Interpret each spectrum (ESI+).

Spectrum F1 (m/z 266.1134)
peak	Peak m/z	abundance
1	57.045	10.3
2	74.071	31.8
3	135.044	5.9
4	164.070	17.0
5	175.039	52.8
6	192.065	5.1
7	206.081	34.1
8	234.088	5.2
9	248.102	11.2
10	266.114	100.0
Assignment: Assigned ions: 248.102 C12H14N3O3+, 206.081 C11H12NO3+, 175.039 C10H7O3+, 164.070 C9H10NO2+. C12H16N3O4+; most likely C12H15N3O4 as [M+H]+. No structure assigned. It comes off at 1.3 min.

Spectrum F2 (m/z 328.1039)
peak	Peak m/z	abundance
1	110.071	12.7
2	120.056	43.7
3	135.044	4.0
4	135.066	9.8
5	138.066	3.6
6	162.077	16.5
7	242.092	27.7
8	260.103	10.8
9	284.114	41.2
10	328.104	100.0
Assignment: C15H14N5O4+; most likely C15H13N5O4 as [M+H]+. No structure assigned. It comes off at 1.0 min.

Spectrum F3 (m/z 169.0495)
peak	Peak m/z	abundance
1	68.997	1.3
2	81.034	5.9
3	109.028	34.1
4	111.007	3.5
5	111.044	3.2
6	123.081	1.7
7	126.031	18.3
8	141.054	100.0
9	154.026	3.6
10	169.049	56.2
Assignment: C8H9O4+; most likely C8H8O4 as [M+H]+. No structure assigned. It comes off at 1.7 min.
Possible structures for C8H8O4 [M+H]+ (probability): 2,6-Dimethoxyquinone, COC1=CC(=O)C=C(OC)C1=O, p=30% | 2,5-Dimethoxy-1,4-benzoquinone, COC1=CC(=O)C(OC)=CC1=O, p=17% | 4,5-dimethoxycyclohexa-3,5-diene-1,2-dione, COC1=CC(=O)C(=O)C=C1OC, p=9% | 3,5-dimethoxycyclohexa-3,5-diene-1,2-dione, COC1=CC(=O)C(=O)C(OC)=C1, p=5% | something else, p=39%

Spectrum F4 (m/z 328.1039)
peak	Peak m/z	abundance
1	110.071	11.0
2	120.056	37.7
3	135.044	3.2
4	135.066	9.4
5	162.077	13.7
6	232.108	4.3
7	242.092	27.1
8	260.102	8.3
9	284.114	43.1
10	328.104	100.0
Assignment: Assigned ions: 284.114 C14H14N5O2+, 242.092 C13H12N3O2+, 162.077 C7H8N5+, 120.056 C6H6N3+. C15H14N5O4+; most likely C15H13N5O4 as [M+H]+. No structure assigned. It comes off at 1.4 min.

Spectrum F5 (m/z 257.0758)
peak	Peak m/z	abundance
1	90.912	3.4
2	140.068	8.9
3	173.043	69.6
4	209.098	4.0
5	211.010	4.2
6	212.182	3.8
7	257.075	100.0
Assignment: Unknown. It comes off at 0.5 min.

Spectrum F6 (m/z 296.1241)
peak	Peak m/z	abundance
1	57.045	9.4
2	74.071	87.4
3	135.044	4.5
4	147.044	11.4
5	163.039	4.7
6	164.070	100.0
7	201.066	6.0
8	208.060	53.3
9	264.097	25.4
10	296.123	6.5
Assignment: C13H18N3O5+; most likely C13H17N3O5 as [M+H]+. No structure assigned. It comes off at 1.3 min.

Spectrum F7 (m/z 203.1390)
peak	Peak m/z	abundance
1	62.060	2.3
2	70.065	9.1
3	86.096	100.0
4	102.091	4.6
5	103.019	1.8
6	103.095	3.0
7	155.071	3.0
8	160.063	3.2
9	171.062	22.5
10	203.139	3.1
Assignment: Peaks explained: 102.091 C5H12NO+, 86.096 C5H12N+, 70.065 C4H8N+. C9H19N2O3+; most likely C9H18N2O3 as [M+H]+. No structure assigned. It comes off at 0.5 min.

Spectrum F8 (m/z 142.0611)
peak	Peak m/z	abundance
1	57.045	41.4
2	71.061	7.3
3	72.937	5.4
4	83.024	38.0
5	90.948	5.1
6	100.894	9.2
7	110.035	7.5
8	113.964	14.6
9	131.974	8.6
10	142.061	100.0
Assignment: C5H8N3O2+; most likely C5H7N3O2 as [M+H]+. No structure assigned. It comes off at 0.4 min.

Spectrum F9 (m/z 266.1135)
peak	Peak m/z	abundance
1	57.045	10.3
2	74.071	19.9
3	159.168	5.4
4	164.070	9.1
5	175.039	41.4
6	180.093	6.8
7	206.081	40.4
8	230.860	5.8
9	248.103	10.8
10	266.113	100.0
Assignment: Fragments: 248.103 C12H14N3O3+, 206.081 C11H12NO3+, 175.039 C10H7O3+, 164.070 C9H10NO2+, 57.045 C2H5N2+. C12H16N3O4+; most likely C12H15N3O4 as [M+H]+. No structure assigned. It comes off at 1.7 min.

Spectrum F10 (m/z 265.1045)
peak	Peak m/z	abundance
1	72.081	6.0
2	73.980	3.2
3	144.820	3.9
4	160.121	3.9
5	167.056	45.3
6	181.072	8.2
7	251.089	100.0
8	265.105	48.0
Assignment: Ion formula C12H18NaO5+; adduct and structure open. Another ion of the same compound would help confirm this. It comes off at 2.1 min.

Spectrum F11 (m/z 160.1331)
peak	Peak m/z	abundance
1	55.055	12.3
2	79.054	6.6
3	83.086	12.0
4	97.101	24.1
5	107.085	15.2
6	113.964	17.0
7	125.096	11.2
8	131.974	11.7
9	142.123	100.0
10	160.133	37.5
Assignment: [M+H]+, C8H17NO2, C(CCCCN)CCC(=O)O, 8-aminooctanoic acid [level 2]. It comes off at 0.6 min.

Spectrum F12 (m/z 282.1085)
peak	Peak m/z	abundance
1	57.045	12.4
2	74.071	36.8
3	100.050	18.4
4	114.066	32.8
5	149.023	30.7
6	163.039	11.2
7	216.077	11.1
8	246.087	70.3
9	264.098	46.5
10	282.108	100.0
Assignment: C12H16N3O5+; most likely C12H15N3O5 as [M+H]+. No structure assigned. It comes off at 0.5 min.

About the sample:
Source given for the study: environmental samples
Mass spectrometer: Q Exactive
Study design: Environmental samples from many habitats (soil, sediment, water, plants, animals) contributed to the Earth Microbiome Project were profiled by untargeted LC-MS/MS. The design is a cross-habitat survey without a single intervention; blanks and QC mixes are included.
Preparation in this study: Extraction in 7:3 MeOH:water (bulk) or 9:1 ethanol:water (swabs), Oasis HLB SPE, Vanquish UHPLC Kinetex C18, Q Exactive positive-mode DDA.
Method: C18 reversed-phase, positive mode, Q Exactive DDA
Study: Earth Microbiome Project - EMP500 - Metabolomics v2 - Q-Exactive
